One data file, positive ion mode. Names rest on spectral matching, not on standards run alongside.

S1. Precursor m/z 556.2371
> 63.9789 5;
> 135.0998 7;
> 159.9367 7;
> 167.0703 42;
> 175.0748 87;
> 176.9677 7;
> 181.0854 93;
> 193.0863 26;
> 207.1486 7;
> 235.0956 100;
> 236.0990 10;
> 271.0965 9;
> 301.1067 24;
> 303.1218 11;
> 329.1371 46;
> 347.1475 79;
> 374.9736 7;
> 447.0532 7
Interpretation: Likely formula C26H34O12 ([M+NH4]+, ion C26H38NO12+). Eluted at 7.2 min.
Peak formulas, by exact mass: 167.0703 C9H11O3+; 175.0748 C11H11O2+; 181.0854 C10H13O3+; 193.0863 C11H13O3+; 235.0956 C13H15O4+; 271.0965 C16H15O4+; 301.1067 C17H17O5+; 303.1218 C17H19O5+; 329.1371 C19H21O5+; 347.1475 C19H23O6+

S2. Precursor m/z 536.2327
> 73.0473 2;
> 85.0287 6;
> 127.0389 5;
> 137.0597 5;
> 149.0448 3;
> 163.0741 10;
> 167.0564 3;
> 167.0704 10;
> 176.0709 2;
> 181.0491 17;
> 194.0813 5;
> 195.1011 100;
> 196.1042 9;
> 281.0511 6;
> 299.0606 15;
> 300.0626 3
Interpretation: Likely formula C23H34O13 ([M+NH4]+, ion C23H38NO13+). Eluted at 7.4 min.
Peak formulas, by exact mass: 85.0287 C4H5O2+; 127.0389 C6H7O3+; 137.0597 C8H9O2+; 167.0704 C9H11O3+; 181.0491 C9H9O4+; 194.0813 C10H12NO3+; 195.1011 C11H15O3+; 281.0511 C9H13O10+; 299.0606 C9H15O11+

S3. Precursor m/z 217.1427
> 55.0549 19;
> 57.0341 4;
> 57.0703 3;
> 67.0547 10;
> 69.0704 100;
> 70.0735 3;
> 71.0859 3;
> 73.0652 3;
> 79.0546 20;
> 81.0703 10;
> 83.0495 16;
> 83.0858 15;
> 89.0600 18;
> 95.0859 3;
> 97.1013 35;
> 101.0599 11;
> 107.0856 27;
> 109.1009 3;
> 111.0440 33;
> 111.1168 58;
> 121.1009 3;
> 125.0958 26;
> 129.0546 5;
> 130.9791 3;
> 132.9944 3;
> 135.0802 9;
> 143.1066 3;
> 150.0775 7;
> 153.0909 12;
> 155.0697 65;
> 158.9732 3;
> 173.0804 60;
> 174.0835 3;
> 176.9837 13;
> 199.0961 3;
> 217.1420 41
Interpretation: Likely formula C11H20O4 ([M+H]+, ion C11H21O4+). Eluted at 7.3 min.
Peak formulas, by exact mass: 55.0549 C4H7+; 67.0547 C5H7+; 69.0704 C5H9+; 79.0546 C6H7+; 81.0703 C6H9+; 83.0495 C5H7O+; 83.0858 C6H11+; 89.0600 C4H9O2+; 97.1013 C7H13+; 101.0599 C5H9O2+; 107.0856 C8H11+; 111.0440 C6H7O2+; 111.1168 C8H15+; 125.0958 C8H13O+ (loss of C3H8O3); 129.0546 C6H9O3+ (loss of C5H12O); 135.0802 C9H11O+ (loss of C2H10O3); 153.0909 C9H13O2+ (loss of C2H8O2); 155.0697 C8H11O3+ (loss of C3H10O); 173.0804 C8H13O4+ (loss of C3H8); 217.1420 precursor

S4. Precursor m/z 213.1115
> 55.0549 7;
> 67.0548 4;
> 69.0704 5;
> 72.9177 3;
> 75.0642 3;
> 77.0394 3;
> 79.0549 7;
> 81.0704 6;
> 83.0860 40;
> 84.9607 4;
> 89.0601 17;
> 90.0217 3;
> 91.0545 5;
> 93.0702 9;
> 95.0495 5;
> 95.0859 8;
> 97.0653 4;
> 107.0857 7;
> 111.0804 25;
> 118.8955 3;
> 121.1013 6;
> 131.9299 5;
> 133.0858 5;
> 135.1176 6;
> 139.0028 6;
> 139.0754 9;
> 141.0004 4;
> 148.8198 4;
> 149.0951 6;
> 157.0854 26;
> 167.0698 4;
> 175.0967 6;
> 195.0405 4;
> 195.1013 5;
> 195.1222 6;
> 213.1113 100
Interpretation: Ion formula C11H17O4+; adduct and structure open. Eluted at 7.4 min.
Peak formulas, by exact mass: 55.0549 C4H7+; 67.0548 C5H7+; 69.0704 C5H9+; 77.0394 C6H5+; 79.0549 C6H7+; 81.0704 C6H9+; 83.0860 C6H11+; 89.0601 C4H9O2+; 91.0545 C7H7+; 93.0702 C7H9+; 95.0495 C6H7O+; 95.0859 C7H11+; 97.0653 C6H9O+; 107.0857 C8H11+; 111.0804 C7H11O+; 121.1013 C9H13+ (loss of C2H4O4); 133.0858 C6H13O3+ (loss of C5H4O); 135.1176 C10H15+ (loss of CH2O4); 139.0754 C8H11O2+ (loss of C3H6O2); 149.0951 C10H13O+ (loss of CH2O2 + H2O); 157.0854 C8H13O3+ (loss of C3H4O); 167.0698 C9H11O3+ (loss of C2H6O); 175.0967 C8H15O4+ (loss of C3H2); 195.1013 C11H15O3+ (loss of H2O); 213.1113 precursor

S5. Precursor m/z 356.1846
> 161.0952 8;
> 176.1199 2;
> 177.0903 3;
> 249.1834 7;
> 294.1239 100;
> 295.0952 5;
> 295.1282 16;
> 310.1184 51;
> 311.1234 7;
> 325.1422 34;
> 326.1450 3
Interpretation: [M+H]+, C21H25NO4, c12c(OC)c(OC)cc3c1C(Cc1cc(OC)c(OC)cc1-2)N(C)CC3, Glaucine [level 2]. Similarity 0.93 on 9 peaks. Eluted at 7.4 min.
Peak formulas, by exact mass: 294.1239 C19H18O3+•; 310.1184 C19H18O4+•; 325.1422 C20H21O4+ (loss of CH5N)

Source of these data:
Organisms in the study include: Bacteria, Fungi
Instrument: Q Exactive Plus
Material: building material coupon swab
Setting: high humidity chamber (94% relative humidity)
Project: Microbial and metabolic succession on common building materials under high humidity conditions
